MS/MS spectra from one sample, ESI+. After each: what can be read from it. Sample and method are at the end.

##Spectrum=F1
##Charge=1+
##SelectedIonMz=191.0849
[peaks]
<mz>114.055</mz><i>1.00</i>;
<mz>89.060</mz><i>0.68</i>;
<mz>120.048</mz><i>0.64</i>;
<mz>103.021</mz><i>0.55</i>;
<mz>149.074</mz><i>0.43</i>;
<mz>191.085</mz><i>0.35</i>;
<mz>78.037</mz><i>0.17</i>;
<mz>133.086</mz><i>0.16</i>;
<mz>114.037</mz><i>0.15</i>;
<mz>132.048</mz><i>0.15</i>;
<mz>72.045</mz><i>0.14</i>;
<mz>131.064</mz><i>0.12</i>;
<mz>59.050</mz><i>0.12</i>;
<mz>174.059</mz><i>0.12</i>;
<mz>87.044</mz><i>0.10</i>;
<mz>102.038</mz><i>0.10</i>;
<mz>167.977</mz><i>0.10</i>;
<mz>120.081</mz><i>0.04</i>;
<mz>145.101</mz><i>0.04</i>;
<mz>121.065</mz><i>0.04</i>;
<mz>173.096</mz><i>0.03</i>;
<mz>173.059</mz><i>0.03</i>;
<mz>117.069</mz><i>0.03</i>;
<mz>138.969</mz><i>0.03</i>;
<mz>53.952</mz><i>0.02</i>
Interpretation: Ion C7H15N2O2S+, likely [M+H]+ of C7H14N2O2S; structure open. Likely class: Carboxylic acids and derivatives. Elutes at 147 s.
Annotated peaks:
  59.050: C3H7O+
  72.045: C3H6NO+
  78.037: C2H8NS+
  87.044: C4H7O2+
  102.038: C4H8NS+ (loss of C3H7NO2)
  103.021: C4H7OS+ (loss of C3H8N2O)
  114.037: C5H8NS+ (loss of C2H7NO2)
  114.055: C5H8NO2+ (loss of C2H7NS)
  120.048: C4H10NOS+ (loss of C3H5NO)
  131.064: C5H11N2S+ (loss of C2H4O2)
  132.048: C5H10NOS+ (loss of C2H5NO)
  149.074: C5H13N2OS+ (loss of C2H2O)
  174.059: C7H12NO2S+ (loss of NH3)
  191.085: C7H15N2O2S+ precursor

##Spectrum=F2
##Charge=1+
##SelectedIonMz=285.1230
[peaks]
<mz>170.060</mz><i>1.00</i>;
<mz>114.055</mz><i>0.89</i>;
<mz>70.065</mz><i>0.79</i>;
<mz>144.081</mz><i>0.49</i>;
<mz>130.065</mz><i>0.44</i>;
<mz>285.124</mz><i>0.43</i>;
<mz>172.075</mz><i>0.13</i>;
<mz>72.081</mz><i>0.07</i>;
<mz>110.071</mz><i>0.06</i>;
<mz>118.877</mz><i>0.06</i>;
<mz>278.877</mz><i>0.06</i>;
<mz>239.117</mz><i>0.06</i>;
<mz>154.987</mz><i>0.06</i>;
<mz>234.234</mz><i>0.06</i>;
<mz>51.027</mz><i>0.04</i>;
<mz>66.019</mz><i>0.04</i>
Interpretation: Composition C16H17N2O3+; not identified further. Likely class: Carboxylic acids and derivatives. Elutes at 152 s.
Annotated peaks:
  70.065: C4H8N+
  72.081: C4H10N+
  114.055: C5H8NO2+
  130.065: C9H8N+
  144.081: C10H10N+
  170.060: C11H8NO+
  172.075: C11H10NO+
  239.117: C15H15N2O+ (loss of CH2O2)
  285.124: C16H17N2O3+ precursor

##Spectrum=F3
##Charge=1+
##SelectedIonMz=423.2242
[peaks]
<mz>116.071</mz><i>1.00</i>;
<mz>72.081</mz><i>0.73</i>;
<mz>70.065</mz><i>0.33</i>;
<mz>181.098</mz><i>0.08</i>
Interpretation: Ion C20H31N4O6+, likely [M+H]+ of C20H30N4O6; structure open. Likely class: Polypeptides. Elutes at 152 s.
Ranked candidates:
  16% CC(C)C(NC(=O)C1CCCN1C(=O)C1CCC(=O)N1)C(=O)N1CCCC1C(=O)O as [M+H]+ (in silico)
  3% CC(C)C(NC(=O)C1CCCN1C(=O)C(N)CCC(=O)O)C(=O)N1CCCC1C(=O)O as [M+H-H2O]+ (in silico)
  81% not listed
Annotated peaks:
  70.065: C4H8N+
  72.081: C4H10N+
  116.071: C5H10NO2+

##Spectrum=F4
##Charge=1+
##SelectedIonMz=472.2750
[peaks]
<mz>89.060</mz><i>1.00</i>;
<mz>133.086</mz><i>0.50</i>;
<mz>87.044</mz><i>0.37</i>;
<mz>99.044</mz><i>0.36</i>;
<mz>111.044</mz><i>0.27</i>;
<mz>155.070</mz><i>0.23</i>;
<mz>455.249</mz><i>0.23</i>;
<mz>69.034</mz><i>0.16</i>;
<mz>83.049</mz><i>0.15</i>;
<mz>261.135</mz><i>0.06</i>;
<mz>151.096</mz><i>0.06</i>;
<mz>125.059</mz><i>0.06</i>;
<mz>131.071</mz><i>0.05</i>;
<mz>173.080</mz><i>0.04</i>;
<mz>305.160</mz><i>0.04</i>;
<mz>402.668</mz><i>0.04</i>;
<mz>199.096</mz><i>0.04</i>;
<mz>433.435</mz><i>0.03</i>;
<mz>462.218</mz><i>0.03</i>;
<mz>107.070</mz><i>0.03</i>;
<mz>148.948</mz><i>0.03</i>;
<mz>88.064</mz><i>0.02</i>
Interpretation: Ion C20H42NO11+, likely [M+NH4]+ of C20H38O11; structure open. Elutes at 155 s.
Ranked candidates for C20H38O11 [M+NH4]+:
  12% OCCOCCOCCOCCOC1COC2C(OCCOCCOCCO)COC12 (in silico)
  3% OCCOCCOCCOCCOC=COC=COCCOCCOCCOCCO (in silico)
  85% not listed
Annotated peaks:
  69.034: C4H5O+
  83.049: C5H7O+
  87.044: C4H7O2+
  89.060: C4H9O2+
  99.044: C5H7O2+
  111.044: C6H7O2+
  125.059: C7H9O2+
  131.071: C6H11O3+
  133.086: C6H13O3+
  151.096: C6H15O4+
  155.070: C8H11O3+
  173.080: C8H13O4+
  455.249: C20H39O11+ (loss of NH3)

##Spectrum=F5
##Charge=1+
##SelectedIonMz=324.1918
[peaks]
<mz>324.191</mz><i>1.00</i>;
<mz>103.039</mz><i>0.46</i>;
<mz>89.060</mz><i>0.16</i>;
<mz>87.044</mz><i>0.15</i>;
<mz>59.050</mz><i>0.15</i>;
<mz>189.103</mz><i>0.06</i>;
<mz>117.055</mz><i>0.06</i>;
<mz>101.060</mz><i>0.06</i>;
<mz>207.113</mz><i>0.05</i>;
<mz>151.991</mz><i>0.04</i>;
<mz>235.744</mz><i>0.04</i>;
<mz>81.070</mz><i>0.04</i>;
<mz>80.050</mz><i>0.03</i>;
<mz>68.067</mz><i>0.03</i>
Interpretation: Ion C16H26N3O4+; neutral C16H25N3O4, RDBE 6; structure open. Elutes at 162 s.
Annotated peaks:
  59.050: C3H7O+
  80.050: C5H6N+
  81.070: C6H9+
  87.044: C4H7O2+
  101.060: C5H9O2+
  103.039: C4H7O3+
  117.055: C5H9O3+
  189.103: C11H13N2O+
  207.113: C11H15N2O2+
  324.191: C16H26N3O4+ precursor

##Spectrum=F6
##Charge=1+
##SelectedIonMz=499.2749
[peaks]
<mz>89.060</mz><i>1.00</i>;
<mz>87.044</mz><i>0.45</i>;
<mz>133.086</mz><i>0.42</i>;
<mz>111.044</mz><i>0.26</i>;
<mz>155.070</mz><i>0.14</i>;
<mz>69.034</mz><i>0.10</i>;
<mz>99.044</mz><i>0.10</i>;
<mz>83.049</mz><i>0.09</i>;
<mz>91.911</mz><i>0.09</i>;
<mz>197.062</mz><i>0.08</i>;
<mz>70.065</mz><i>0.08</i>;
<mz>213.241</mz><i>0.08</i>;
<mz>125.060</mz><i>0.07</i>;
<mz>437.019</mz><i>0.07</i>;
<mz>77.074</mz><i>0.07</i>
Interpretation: Ion C22H43O12+, likely [M+H]+ of C22H42O12; structure open. Elutes at 164 s.
Ranked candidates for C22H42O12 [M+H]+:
  43% OCCOCCOCCOCCOC1COC2C(OCCOCCOCCOCCO)COC12
  11% O=C(CCCCC(=O)OCCOCCOCCOCCO)OCCOCCOCCOCCO
  46% not listed
Annotated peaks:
  69.034: C4H5O+
  83.049: C5H7O+
  87.044: C4H7O2+
  89.060: C4H9O2+
  99.044: C5H7O2+
  111.044: C6H7O2+
  125.060: C7H9O2+
  133.086: C6H13O3+
  155.070: C8H11O3+

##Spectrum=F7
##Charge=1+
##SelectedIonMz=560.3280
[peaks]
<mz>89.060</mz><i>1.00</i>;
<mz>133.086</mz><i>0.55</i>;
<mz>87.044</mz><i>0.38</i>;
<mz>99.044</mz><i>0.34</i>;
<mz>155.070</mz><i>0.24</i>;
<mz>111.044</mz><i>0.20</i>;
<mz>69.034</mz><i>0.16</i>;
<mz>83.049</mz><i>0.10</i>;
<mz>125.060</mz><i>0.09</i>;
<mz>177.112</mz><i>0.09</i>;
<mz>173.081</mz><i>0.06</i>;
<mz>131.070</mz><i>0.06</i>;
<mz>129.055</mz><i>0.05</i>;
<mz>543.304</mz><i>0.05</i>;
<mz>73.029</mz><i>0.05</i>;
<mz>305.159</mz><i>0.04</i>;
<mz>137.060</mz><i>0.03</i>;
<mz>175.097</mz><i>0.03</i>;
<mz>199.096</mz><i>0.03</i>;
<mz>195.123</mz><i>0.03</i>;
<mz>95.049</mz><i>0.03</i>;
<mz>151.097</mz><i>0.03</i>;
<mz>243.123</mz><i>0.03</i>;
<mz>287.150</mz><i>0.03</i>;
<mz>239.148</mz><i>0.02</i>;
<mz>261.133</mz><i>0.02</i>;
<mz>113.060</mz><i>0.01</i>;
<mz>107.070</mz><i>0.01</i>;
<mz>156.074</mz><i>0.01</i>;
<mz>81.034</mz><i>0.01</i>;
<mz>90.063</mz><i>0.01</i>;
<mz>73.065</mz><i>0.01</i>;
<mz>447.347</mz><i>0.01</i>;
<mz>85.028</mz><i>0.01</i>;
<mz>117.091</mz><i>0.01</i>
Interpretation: Ion C24H50NO13+, likely [M+NH4]+ of C24H46O13; structure open. Elutes at 170 s.
Annotated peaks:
  69.034: C4H5O+
  73.029: C3H5O2+
  83.049: C5H7O+
  87.044: C4H7O2+
  89.060: C4H9O2+
  99.044: C5H7O2+
  111.044: C6H7O2+
  125.060: C7H9O2+
  129.055: C6H9O3+
  131.070: C6H11O3+
  133.086: C6H13O3+
  155.070: C8H11O3+
  173.081: C8H13O4+
  177.112: C8H17O4+

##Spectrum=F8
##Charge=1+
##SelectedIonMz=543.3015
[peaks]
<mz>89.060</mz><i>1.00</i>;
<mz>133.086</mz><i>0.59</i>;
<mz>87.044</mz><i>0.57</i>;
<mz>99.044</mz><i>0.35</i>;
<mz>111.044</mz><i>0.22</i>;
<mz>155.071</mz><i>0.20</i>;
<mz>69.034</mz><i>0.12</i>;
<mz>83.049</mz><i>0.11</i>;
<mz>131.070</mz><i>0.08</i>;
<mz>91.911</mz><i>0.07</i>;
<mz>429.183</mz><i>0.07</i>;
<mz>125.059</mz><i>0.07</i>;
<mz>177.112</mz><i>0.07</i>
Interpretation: Ion C24H47O13+, likely [M+H]+ of C24H46O13; structure open. Elutes at 171 s.
Ranked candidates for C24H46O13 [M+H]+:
  9% OCCOCCOCCOCCOCCOC1COC2C(OCCOCCOCCOCCO)COC12 (in silico)
  4% O=C(O)CCCCC(=O)OCCOCCOCCOCCOCCOCCOCCOCCOCCO
  87% not listed
Annotated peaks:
  69.034: C4H5O+
  83.049: C5H7O+
  87.044: C4H7O2+
  89.060: C4H9O2+
  99.044: C5H7O2+
  111.044: C6H7O2+
  125.059: C7H9O2+
  131.070: C6H11O3+
  133.086: C6H13O3+
  155.071: C8H11O3+
  177.112: C8H17O4+

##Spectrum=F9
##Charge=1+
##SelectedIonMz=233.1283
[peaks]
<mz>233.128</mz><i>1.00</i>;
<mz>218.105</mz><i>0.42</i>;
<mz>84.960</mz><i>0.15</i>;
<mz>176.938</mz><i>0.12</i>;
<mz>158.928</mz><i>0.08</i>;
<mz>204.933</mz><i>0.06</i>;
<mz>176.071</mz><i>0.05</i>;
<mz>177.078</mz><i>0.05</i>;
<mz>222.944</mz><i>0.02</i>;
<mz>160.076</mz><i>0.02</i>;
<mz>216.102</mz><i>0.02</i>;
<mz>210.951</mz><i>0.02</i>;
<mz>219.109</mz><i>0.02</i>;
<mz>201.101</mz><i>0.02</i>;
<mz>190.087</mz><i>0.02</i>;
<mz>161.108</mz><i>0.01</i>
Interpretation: Composition C13H17N2O2+; not identified further. Elutes at 172 s.
Annotated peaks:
  160.076: C10H10NO+ (loss of C3H7NO)
  176.071: C10H10NO2+ (loss of C3H7N)
  177.078: C10H11NO2+•
  216.102: C13H14NO2+ (loss of NH3)
  218.105: C12H14N2O2+•
  233.128: C13H17N2O2+ precursor

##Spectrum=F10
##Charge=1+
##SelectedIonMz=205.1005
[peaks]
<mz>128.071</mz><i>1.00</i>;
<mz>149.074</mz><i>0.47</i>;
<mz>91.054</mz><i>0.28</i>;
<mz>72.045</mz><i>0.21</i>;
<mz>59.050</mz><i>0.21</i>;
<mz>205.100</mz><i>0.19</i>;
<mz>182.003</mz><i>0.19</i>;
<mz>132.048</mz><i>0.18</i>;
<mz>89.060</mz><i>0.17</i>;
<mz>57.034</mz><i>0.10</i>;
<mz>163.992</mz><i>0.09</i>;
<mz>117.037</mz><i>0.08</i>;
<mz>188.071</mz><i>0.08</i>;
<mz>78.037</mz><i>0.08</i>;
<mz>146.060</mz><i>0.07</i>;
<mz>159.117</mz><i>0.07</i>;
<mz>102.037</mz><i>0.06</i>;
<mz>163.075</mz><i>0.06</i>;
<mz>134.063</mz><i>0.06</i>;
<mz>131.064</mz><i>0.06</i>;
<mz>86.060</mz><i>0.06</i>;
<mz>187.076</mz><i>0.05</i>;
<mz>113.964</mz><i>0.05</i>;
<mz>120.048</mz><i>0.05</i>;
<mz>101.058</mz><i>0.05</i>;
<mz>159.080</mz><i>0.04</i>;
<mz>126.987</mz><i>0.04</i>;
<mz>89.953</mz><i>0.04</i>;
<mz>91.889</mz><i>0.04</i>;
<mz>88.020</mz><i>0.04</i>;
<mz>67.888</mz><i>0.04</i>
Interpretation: Ion C8H17N2O2S+, likely [M+H]+ of C8H16N2O2S; structure open. Likely class: Carboxylic acids and derivatives. Elutes at 177 s.
Ranked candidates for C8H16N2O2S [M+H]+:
  10% CCC(=O)NCCC(=O)NCCS (in silico)
  90% not listed
Annotated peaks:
  57.034: C3H5O+
  59.050: C3H7O+
  72.045: C3H6NO+
  78.037: C2H8NS+
  86.060: C4H8NO+
  91.054: C7H7+
  102.037: C4H8NS+
  117.037: C5H9OS+ (loss of C3H8N2O)
  120.048: C4H10NOS+ (loss of C4H7NO)
  128.071: C6H10NO2+ (loss of C2H7NS)
  131.064: C5H11N2S+ (loss of C3H6O2)
  132.048: C5H10NOS+ (loss of C3H7NO)
  134.063: C5H12NOS+ (loss of C3H5NO)
  149.074: C5H13N2OS+ (loss of C3H4O)
  205.100: C8H17N2O2S+ precursor

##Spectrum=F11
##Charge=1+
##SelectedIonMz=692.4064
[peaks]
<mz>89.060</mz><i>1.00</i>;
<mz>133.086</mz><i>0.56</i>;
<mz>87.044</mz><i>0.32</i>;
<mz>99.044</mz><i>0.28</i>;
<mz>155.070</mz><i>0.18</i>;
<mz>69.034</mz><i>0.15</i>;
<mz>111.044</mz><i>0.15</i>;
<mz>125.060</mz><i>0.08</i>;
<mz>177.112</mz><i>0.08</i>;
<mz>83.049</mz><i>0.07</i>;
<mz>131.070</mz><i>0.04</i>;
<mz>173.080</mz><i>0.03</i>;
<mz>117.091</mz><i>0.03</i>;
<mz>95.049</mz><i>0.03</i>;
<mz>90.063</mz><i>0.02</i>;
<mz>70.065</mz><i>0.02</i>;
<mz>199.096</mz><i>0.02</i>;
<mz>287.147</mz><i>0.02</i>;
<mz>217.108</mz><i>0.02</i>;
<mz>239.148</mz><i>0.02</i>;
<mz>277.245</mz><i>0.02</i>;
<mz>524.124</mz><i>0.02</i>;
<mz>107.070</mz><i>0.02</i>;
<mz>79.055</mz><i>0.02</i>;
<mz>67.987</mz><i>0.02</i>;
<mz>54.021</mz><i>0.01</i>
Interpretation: Ion C30H62NO16+, likely [M+NH4]+ of C30H58O16; structure open. Elutes at 186 s.
Annotated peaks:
  69.034: C4H5O+
  83.049: C5H7O+
  87.044: C4H7O2+
  89.060: C4H9O2+
  99.044: C5H7O2+
  111.044: C6H7O2+
  125.060: C7H9O2+
  131.070: C6H11O3+
  133.086: C6H13O3+
  155.070: C8H11O3+
  177.112: C8H17O4+

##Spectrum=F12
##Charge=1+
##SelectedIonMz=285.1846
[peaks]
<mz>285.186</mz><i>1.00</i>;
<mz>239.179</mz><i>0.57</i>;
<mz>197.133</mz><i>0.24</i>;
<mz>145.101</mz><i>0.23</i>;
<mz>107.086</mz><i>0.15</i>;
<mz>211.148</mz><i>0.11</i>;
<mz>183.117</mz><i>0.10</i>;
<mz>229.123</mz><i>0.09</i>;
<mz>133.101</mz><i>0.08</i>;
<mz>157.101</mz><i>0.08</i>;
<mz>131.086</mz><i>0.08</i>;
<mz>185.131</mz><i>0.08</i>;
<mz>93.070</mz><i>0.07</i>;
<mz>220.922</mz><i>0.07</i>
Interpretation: Composition C19H25O2+; not identified further. Elutes at 205 s.
Annotated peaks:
  93.070: C7H9+
  107.086: C8H11+
  131.086: C10H11+
  133.101: C10H13+
  145.101: C11H13+
  157.101: C12H13+
  183.117: C14H15+
  197.133: C15H17+ (loss of C4H8O2)
  211.148: C16H19+ (loss of C3H6O2)
  229.123: C15H17O2+ (loss of C4H8)
  239.179: C18H23+ (loss of CH2O2)
  285.186: C19H25O2+ precursor

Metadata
Sample origin: Homo sapiens
Instrument: Q Exactive
Preparation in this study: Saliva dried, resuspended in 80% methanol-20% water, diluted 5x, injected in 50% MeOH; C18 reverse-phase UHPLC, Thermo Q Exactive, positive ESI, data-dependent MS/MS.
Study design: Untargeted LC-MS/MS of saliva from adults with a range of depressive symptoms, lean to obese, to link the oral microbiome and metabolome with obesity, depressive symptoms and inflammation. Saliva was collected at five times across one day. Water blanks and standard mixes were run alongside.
Material: saliva
Time: 10:00 h
Extract: 80% methanol
Study: SEED - Saliva Dataset
Repository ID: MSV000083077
